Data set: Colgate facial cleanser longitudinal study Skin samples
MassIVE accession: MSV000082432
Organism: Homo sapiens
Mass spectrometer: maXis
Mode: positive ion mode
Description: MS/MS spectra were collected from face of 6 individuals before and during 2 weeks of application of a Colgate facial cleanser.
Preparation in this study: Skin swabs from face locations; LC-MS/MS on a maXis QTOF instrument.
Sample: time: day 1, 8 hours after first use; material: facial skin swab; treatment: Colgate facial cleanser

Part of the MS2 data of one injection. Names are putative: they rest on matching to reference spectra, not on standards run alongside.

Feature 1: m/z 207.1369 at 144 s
dominant, >60%	207.1381 [C13H19O2+ (precursor)]
major, 25-60%	149.0971 [C10H13O+]	161.1324 [C12H17+]
minor, 5-25%	165.1248	129.0915 [C7H13O2+]	95.0848 [C7H11+]	105.0698 [C8H9+]	119.0848 [C9H11+]	122.0940	93.0710 [C7H9+]	95.0501 [C6H7O+]	123.0817	156.0790	131.0849 [C10H11+]	99.0773	193.0474	162.0069	109.1035
What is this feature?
Composition C13H19O2+; not identified further.
Chance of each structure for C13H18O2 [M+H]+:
4-Oxo-b-ionone, CC(=O)C=CC1=C(C)C(=O)CCC1(C)C: 0.17
3,5,5-trimethyl-2-[(E)-3-oxobut-1-enyl]cyclohex-2-en-1-one, CC(=O)C=CC1=C(C)CC(C)(C)CC1=O: 0.08
3,5,5-trimethyl-4-[(E)-3-oxobut-1-enyl]cyclohex-3-en-1-one, CC(=O)C=CC1=C(C)CC(=O)CC1(C)C: 0.07
something else: 0.68

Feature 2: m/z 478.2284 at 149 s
dominant, >60%	295.1029 [C11H19O9+]	133.0495 [C5H9O4+]	329.1594 [C16H25O7+]
major, 25-60%	209.1178 [C12H17O3+]	115.0390 [C5H7O3+]	478.2301 [C21H36NO11+ (precursor)]	263.1286	149.0966 [C10H13O+]	259.0811 [C11H15O7+]	150.0793	107.0494 [C7H7O+]	191.1059 [C12H15O2+]	277.0959	275.1284
minor, 5-25%	245.1167 [C15H17O3+]	459.2776	476.3142	233.1180 [C14H17O3+]
Which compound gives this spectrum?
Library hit: CC(CCc1ccc(O)cc1)OC1OC(COC2OCC(O)(CO)C2O)C(O)C(O)C1O; C21H32O11; [M+NH4]+. No standard was run, so an isomer is possible.

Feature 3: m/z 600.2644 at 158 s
dominant, >60%	249.1124 [C14H17O4+]
major, 25-60%	267.1248
minor, 5-25%	250.1161	251.1242	268.1257
Best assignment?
Composition C28H42NO13+; not identified further.

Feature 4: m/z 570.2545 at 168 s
dominant, >60%	249.1124 [C14H17O4+]
major, 25-60%	267.1252
minor, 5-25%	250.1181	251.1253 [C14H19O4+]	219.1068	268.1263
trace, <5%	237.1163	187.0746 [C12H11O2+]
Identity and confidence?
Composition C27H40NO12+; not identified further. Class: Lignan glycosides.

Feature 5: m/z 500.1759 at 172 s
dominant, >60%	181.0500 [C9H9O4+]
minor, 5-25%	343.1035 [C15H19O9+]	182.0531	199.0613 [C9H11O5+]	325.0958
trace, <5%	167.0661
Which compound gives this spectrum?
Likely formula C22H26O12 ([M+NH4]+, ion C22H30NO12+).
Chance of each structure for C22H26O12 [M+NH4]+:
4-Hydroxy-2-methoxyphenol 1-O-(6-O-syringoyl)glucoside, COc1cc(O)ccc1OC1OC(COC(=O)c2cc(OC)c(O)c(OC)c2)C(O)C(O)C1O: 0.23
COc1cc(OC2OC(COC(=O)c3cc(OC)c(O)c(OC)c3)C(O)C(O)C2O)ccc1O: 0.12
something else: 0.65

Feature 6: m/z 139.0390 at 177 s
dominant, >60%	139.0397 [C7H7O3+ (precursor)]	121.0292 [C7H5O2+]
minor, 5-25%	122.0332
trace, <5%	93.0331 [C6H5O+]	93.0732
Which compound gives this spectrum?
Composition C7H7O3+; not identified further. Possibly formed in the source.

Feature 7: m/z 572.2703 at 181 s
dominant, >60%	167.0708 [C9H11O3+]	405.1908 [C22H29O7+]	423.2032
major, 25-60%	406.1942
minor, 5-25%	193.0882	424.2060	387.1796	233.1183 [C14H17O3+]	181.0873	355.1536	177.0924	163.0755 [C10H11O2+]	168.0751	181.0562	221.1175 [C13H17O3+]	361.1696 [C13H29O11+]	219.1045	251.1275 [C14H19O4+]
What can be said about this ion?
Composition C27H42NO12+; not identified further.

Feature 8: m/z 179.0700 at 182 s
dominant, >60%	179.0691 [C10H11O3+ (precursor)]
major, 25-60%	161.0600 [C10H9O2+]
minor, 5-25%	147.0498	163.0752	123.0432 [C7H7O2+]
Annotation?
Likely formula C10H10O3 ([M+H]+, ion C10H11O3+).
Chance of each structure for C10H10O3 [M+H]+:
2-Methoxycinnamic acid, COc1ccccc1C=CC(=O)O: 0.14
something else: 0.86

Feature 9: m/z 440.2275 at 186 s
dominant, >60%	405.1912 [C22H29O7+]	167.0710 [C9H11O3+]
minor, 5-25%	163.0755 [C10H11O2+]	387.1796 [C22H27O6+]	406.1985	355.1570	253.1414 [C14H21O4+]	168.0780	193.0881	423.2097	237.1161	249.0827	233.1175 [C14H17O3+]	179.0722	323.1332	181.0917
trace, <5%	146.0733	177.0929
What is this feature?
Likely formula C22H30O8 ([M+NH4]+, ion C22H34NO8+). Class: Dibenzylbutane lignans.
Chance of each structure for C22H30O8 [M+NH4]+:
5,5'-Dimethoxysecoisolariciresinol, COc1cc(CC(CO)C(CO)Cc2cc(OC)c(O)c(OC)c2)cc(OC)c1O: 0.30
something else: 0.70

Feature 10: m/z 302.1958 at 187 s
dominant, >60%	267.1571 [C15H23O4+]
major, 25-60%	209.1178 [C12H17O3+]	249.1485 [C15H21O3+]	268.1663
minor, 5-25%	251.1655	167.1057 [C10H15O2+]	207.1344	269.1754	191.1062 [C12H15O2+]	139.1133	241.0876	113.0944	210.1236	199.1366	265.1550	284.0220
trace, <5%	153.0942	115.0732
Best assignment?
Likely formula C15H24O5 ([M+NH4]+, ion C15H28NO5+).

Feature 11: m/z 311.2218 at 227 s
dominant, >60%	293.2113 [C18H29O3+]	311.2209 [C18H31O4+ (precursor)]
major, 25-60%	275.1999 [C18H27O2+]	211.1687 [C13H23O2+]	169.1195
minor, 5-25%	294.2181	127.1134	165.1272 [C11H17O+]	125.0977	193.1576 [C13H21O+]	99.0445 [C5H7O2+]	207.1360 [C13H19O2+]	295.1918 [C17H27O4+]	212.1794	209.1127	217.1588 [C15H21O+]	155.1052 [C9H15O2+]	291.1951
Identity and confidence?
Composition C18H31O4+; not identified further.

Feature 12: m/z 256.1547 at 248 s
dominant, >60%	163.0757 [C10H11O2+]
major, 25-60%	239.1284 [C13H19O4+]	117.0915 [C6H13O2+]
minor, 5-25%	164.0802	212.2007	105.0353	240.1315
What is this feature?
Composition C13H22NO4+; not identified further. Another ion of the same compound would help confirm this.
